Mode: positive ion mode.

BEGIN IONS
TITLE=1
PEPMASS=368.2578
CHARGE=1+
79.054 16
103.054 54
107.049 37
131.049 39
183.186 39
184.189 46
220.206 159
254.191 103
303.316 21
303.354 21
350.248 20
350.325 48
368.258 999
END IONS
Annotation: Tentative composition C24H34NO2+. RT 4.3 min.
Peaks: m/z 79.054 C6H7+ | m/z 103.054 C8H7+ | m/z 107.049 C7H7O+ | m/z 131.049 C9H7O+ | m/z 220.206 C15H26N+ | m/z 254.191 C18H24N+ | m/z 350.248 C24H32NO+ loss of H2O | m/z 368.258 precursor

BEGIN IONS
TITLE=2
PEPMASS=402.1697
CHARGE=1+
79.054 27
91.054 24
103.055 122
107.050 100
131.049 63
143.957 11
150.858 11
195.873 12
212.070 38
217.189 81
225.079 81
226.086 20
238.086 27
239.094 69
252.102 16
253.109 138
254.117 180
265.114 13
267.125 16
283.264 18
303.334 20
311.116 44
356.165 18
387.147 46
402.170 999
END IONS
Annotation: Composition C25H24NO4+; not identified further. RT 4.8 min.
Peaks: m/z 79.054 C6H7+ | m/z 91.054 C7H7+ | m/z 103.055 C8H7+ | m/z 107.050 C7H7O+ | m/z 131.049 C9H7O+ | m/z 212.070 C13H10NO2+ | m/z 225.079 C14H11NO2+• | m/z 226.086 C14H12NO2+ | m/z 238.086 C15H12NO2+ | m/z 239.094 C15H13NO2+• | m/z 252.102 C16H14NO2+ | m/z 254.117 C16H16NO2+ | m/z 311.116 C18H17NO4+• | m/z 356.165 C24H22NO2+ loss of CH2O2 | m/z 387.147 C24H21NO4+• | m/z 402.170 precursor

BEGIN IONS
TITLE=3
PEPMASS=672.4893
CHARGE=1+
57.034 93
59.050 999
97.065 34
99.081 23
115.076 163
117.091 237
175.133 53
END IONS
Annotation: Likely formula C33H66O12 ([M+NH4]+, ion C33H70NO12+). Likely class: Organooxygen compounds. RT 4.6 min.
Peaks: m/z 57.034 C3H5O+ | m/z 59.050 C3H7O+ | m/z 115.076 C6H11O2+ | m/z 117.091 C6H13O2+ | m/z 175.133 C9H19O3+
Ranked candidates for C33H66O12 [M+NH4]+: CC(O)COC(C)COC(C)COC(C)COC(C)COC(C)COC(C)COC(C)COC(C)COC(C)COCC1CO1 (in silico): 0.08 | CC(CO)OCC(C)OCC(C)OCC(C)OCC(C)OCC(C)OCC(C)OCC(C)OCC(C)OCC(C)OCC1CO1 (in silico): 0.03 | not listed: 0.89

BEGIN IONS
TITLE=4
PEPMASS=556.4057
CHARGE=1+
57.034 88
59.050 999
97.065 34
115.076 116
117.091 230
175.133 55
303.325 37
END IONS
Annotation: Likely formula C27H54O10 ([M+NH4]+, ion C27H58NO10+). Likely class: Organooxygen compounds. RT 3.9 min.
Peaks: m/z 57.034 C3H5O+ | m/z 59.050 C3H7O+ | m/z 115.076 C6H11O2+ | m/z 117.091 C6H13O2+ | m/z 175.133 C9H19O3+
Ranked candidates for C27H54O10 [M+NH4]+: CC(O)COC(C)COC(C)COC(C)COC(C)COC(C)COC(C)COC(C)COCC1CO1 (in silico): 0.11 | CC(CO)OCC(C)OCC(C)OCC(C)OCC(C)OCC(C)OCC(C)OCC(C)OCC1CO1 (in silico): 0.03 | not listed: 0.86

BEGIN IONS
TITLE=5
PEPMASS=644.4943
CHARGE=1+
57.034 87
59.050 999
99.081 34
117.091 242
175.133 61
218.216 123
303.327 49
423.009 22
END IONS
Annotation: Likely formula C32H66O11 ([M+NH4]+, ion C32H70NO11+). Likely class: Organooxygen compounds. RT 4.1 min.
Peaks: m/z 57.034 C3H5O+ | m/z 59.050 C3H7O+ | m/z 117.091 C6H13O2+ | m/z 175.133 C9H19O3+
Ranked candidates for C32H66O11 [M+NH4]+: CCOC(C)COC(C)COC(C)COC(C)COC(C)COC(C)COC(C)COC(C)COC(C)COC(C)CO: 0.49 | not listed: 0.51

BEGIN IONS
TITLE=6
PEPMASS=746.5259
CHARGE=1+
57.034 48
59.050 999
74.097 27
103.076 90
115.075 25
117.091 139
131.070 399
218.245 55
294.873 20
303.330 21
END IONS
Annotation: Likely formula C36H72O14 ([M+NH4]+, ion C36H76NO14+). Likely class: Organooxygen compounds. RT 4.7 min.
Peaks: m/z 57.034 C3H5O+ | m/z 59.050 C3H7O+ | m/z 103.076 C5H11O2+ | m/z 117.091 C6H13O2+ | m/z 131.070 C6H11O3+
Ranked candidates for C36H72O14 [M+NH4]+: CC(O)COC(C)COC(C)COC(C)COC(C)COC(C)COC(C)COC(C)COC(C)COC(C)COC(C)COCCC(=O)O: 0.16 | not listed: 0.84

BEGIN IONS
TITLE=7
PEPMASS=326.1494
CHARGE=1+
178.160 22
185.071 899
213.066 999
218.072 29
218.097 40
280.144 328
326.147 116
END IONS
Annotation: Likely formula C18H19N3O3 ([M+H]+, ion C18H20N3O3+). RT 3.7 min.
Peaks: m/z 185.071 C11H9N2O+ | m/z 213.066 C12H9N2O2+ | m/z 326.147 precursor
Ranked candidates for C18H19N3O3 [M+H]+: CC(C)CC(NC(=O)c1cc2c(cn1)[nH]c1ccccc12)C(=O)O: 0.22 | CCC(C)C(NC(=O)c1cc2c(cn1)[nH]c1ccccc12)C(=O)O: 0.18 | not listed: 0.60

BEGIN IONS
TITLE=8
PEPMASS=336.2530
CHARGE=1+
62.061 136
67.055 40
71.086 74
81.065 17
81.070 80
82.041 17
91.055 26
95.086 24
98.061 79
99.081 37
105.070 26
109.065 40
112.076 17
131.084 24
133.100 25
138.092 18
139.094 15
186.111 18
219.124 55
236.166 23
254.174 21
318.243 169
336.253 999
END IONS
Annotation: Composition C20H34NO3+; not identified further. RT 4.0 min.
Peaks: m/z 62.061 C2H8NO+ | m/z 67.055 C5H7+ | m/z 71.086 C5H11+ | m/z 81.070 C6H9+ | m/z 91.055 C7H7+ | m/z 95.086 C7H11+ | m/z 98.061 C5H8NO+ | m/z 99.081 C6H11O+ | m/z 105.070 C8H9+ | m/z 109.065 C7H9O+ | m/z 112.076 C6H10NO+ | m/z 138.092 C8H12NO+ | m/z 236.166 C14H22NO2+ | m/z 318.243 C20H32NO2+ loss of H2O | m/z 336.253 precursor

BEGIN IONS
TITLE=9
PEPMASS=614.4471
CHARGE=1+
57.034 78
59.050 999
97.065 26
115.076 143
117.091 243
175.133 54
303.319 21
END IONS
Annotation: Likely formula C30H60O11 ([M+NH4]+, ion C30H64NO11+). Likely class: Organooxygen compounds. RT 4.3 min.
Peaks: m/z 57.034 C3H5O+ | m/z 59.050 C3H7O+ | m/z 115.076 C6H11O2+ | m/z 117.091 C6H13O2+ | m/z 175.133 C9H19O3+
Ranked candidates for C30H60O11 [M+NH4]+: CC(O)COC(C)COC(C)COC(C)COC(C)COC(C)COC(C)COC(C)COC(C)COCC1CO1 (in silico): 0.16 | CC(CO)OCC(C)OCC(C)OCC(C)OCC(C)OCC(C)OCC(C)OCC(C)OCC(C)OCC1CO1 (in silico): 0.06 | not listed: 0.78

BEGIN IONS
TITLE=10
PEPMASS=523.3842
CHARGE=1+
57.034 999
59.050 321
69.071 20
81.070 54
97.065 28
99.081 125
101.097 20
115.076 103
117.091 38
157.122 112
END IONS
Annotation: Composition C27H55O9+; not identified further. Likely class: Organooxygen compounds. RT 4.8 min.
Peaks: m/z 57.034 C3H5O+ | m/z 59.050 C3H7O+ | m/z 81.070 C6H9+ | m/z 99.081 C6H11O+ | m/z 115.076 C6H11O2+ | m/z 157.122 C9H17O2+

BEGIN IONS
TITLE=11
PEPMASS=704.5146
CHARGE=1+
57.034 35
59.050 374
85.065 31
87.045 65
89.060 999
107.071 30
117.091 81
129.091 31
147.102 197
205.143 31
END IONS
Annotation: Likely formula C34H70O13 ([M+NH4]+, ion C34H74NO13+). Likely class: Organooxygen compounds. RT 4.1 min.
Peaks: m/z 59.050 C3H7O+ | m/z 87.045 C4H7O2+ | m/z 89.060 C4H9O2+ | m/z 117.091 C6H13O2+ | m/z 147.102 C7H15O3+

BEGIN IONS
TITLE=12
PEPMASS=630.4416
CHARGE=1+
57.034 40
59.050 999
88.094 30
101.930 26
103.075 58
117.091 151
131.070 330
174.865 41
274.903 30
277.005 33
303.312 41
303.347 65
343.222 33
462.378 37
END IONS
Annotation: Likely formula C30H60O12 ([M+NH4]+, ion C30H64NO12+). RT 4.1 min.
Peaks: m/z 59.050 C3H7O+ | m/z 103.075 C5H11O2+ | m/z 117.091 C6H13O2+ | m/z 131.070 C6H11O3+
Ranked candidates for C30H60O12 [M+NH4]+: CC(O)COC(C)COC(C)COC(C)COC(C)COC(C)COC(C)COC(C)COC(C)COC(C)C(=O)O (in silico): 0.11 | CC(O)COC(C)COC(C)COC(C)COC(C)COC(C)COC(C)COC(C)COC(C)COCCC(=O)O: 0.04 | not listed: 0.85

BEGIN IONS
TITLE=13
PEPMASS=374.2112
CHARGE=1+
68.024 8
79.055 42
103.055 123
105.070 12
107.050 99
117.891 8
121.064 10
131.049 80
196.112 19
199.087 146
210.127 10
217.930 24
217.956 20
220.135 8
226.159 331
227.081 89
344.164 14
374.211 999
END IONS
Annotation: Composition C25H28NO2+; not identified further. RT 3.8 min.
Peaks: m/z 79.055 C6H7+ | m/z 103.055 C8H7+ | m/z 107.050 C7H7O+ | m/z 131.049 C9H7O+ | m/z 196.112 C14H14N+ | m/z 226.159 C16H20N+ | m/z 374.211 precursor

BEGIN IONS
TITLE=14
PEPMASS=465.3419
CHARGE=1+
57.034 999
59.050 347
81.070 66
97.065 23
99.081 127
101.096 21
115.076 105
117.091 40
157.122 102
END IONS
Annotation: Composition C24H49O8+; not identified further. Likely class: Organooxygen compounds. RT 4.6 min.
Peaks: m/z 57.034 C3H5O+ | m/z 59.050 C3H7O+ | m/z 81.070 C6H9+ | m/z 99.081 C6H11O+ | m/z 115.076 C6H11O2+ | m/z 117.091 C6H13O2+ | m/z 157.122 C9H17O2+

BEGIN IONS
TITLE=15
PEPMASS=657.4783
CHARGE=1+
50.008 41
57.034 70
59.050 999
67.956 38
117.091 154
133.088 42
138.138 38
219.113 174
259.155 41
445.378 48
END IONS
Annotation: C33H68O12, seen as [M+H]+; assigned to PPG (11), CC(O)COC(C)COC(C)COC(C)COC(C)COC(C)COC(C)COC(C)COC(C)COC(C)COC(C)CO. Likely class: Organooxygen compounds. RT 4.3 min.
Peaks: m/z 57.034 C3H5O+ | m/z 59.050 C3H7O+ | m/z 117.091 C6H13O2+ | m/z 259.155 C13H23O5+
Ranked candidates for C33H68O12 [M+H]+: PPG (11), CC(O)COC(C)COC(C)COC(C)COC(C)COC(C)COC(C)COC(C)COC(C)COC(C)COC(C)CO: 0.93 | not listed: 0.07

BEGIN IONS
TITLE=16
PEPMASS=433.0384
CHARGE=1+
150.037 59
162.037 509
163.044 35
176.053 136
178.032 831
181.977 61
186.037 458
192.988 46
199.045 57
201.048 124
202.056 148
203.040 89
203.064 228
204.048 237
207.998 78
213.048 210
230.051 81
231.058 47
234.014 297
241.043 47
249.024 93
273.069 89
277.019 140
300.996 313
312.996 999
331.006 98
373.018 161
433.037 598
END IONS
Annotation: Likely formula C17H18Cl2N2O5S ([M+H]+, ion C17H19Cl2N2O5S+). RT 3.5 min.
Peaks: m/z 150.037 C8H8NS+ | m/z 162.037 C9H8NS+ | m/z 176.053 C10H10NS+ | m/z 178.032 C9H8NOS+ | m/z 181.977 C5H6Cl2NO2+ | m/z 186.037 C11H8NS+ | m/z 192.988 C10H6ClS+ | m/z 203.064 C11H11N2S+ | m/z 204.048 C11H10NOS+ | m/z 207.998 C10H7ClNS+ | m/z 230.051 C11H14Cl2N+ | m/z 234.014 C12H9ClNS+ | m/z 249.024 C14H11Cl2+ | m/z 273.069 C14H13N2O2S+ | m/z 277.019 C15H11Cl2O+ | m/z 300.996 C15H8ClNO2S+• | m/z 312.996 C16H8ClNO2S+• | m/z 373.018 C15H15Cl2N2O3S+ loss of C2H4O2 | m/z 433.037 precursor
Ranked candidates for C17H18Cl2N2O5S [M+H]+: CC(=O)OCC(NC(=O)C(Cl)Cl)C(OC(C)=O)c1ccc2nc(C)sc2c1 (in silico): 0.16 | not listed: 0.84

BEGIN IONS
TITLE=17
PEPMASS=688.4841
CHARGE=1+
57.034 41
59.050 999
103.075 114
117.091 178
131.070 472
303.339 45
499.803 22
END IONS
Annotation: Likely formula C33H66O13 ([M+NH4]+, ion C33H70NO13+). Likely class: Organooxygen compounds. RT 4.5 min.
Peaks: m/z 57.034 C3H5O+ | m/z 59.050 C3H7O+ | m/z 103.075 C5H11O2+ | m/z 117.091 C6H13O2+ | m/z 131.070 C6H11O3+
Ranked candidates for C33H66O13 [M+NH4]+: CC(O)COC(C)COC(C)COC(C)COC(C)COC(C)COC(C)COC(C)COC(C)COC(C)COC(C)C(=O)O (in silico): 0.10 | CC(O)COC(C)COC(C)COC(C)COC(C)COC(C)COC(C)COC(C)COC(C)COC(C)COCCC(=O)O: 0.08 | not listed: 0.82

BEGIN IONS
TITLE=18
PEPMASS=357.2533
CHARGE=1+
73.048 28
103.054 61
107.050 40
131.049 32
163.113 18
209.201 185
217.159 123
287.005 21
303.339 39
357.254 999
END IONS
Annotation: Composition C22H33N2O2+; not identified further. RT 3.6 min.
Peaks: m/z 103.054 C8H7+ | m/z 107.050 C7H7O+ | m/z 131.049 C9H7O+ | m/z 163.113 C11H15O+ | m/z 209.201 C13H25N2+ | m/z 217.159 C15H21O+ | m/z 357.254 precursor

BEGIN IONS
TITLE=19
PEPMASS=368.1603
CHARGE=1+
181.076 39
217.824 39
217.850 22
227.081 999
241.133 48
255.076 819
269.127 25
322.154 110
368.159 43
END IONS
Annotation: Likely formula C20H21N3O4 ([M+H]+, ion C20H22N3O4+). RT 4.6 min.
Peaks: m/z 227.081 C13H11N2O2+ | m/z 255.076 C14H11N2O3+ | m/z 368.159 precursor
Ranked candidates for C20H21N3O4 [M+H]+: CC(=O)c1nc(C(=O)NC(CC(C)C)C(=O)O)cc2c1[nH]c1ccccc12 (in silico): 0.09 | CCC(C)C(NC(=O)c1cc2c([nH]c3ccccc32)c(C(C)=O)n1)C(=O)O (in silico): 0.03 | not listed: 0.88

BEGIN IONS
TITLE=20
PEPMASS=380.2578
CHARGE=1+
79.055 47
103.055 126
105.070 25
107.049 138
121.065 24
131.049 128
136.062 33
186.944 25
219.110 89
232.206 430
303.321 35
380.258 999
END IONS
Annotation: Composition C25H34NO2+; not identified further. RT 4.0 min.
Peaks: m/z 79.055 C6H7+ | m/z 103.055 C8H7+ | m/z 105.070 C8H9+ | m/z 107.049 C7H7O+ | m/z 121.065 C8H9O+ | m/z 131.049 C9H7O+ | m/z 232.206 C16H26N+ | m/z 380.258 precursor

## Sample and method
Organism: Staphylococcus
Acquired on: Q Exactive HF
Preparation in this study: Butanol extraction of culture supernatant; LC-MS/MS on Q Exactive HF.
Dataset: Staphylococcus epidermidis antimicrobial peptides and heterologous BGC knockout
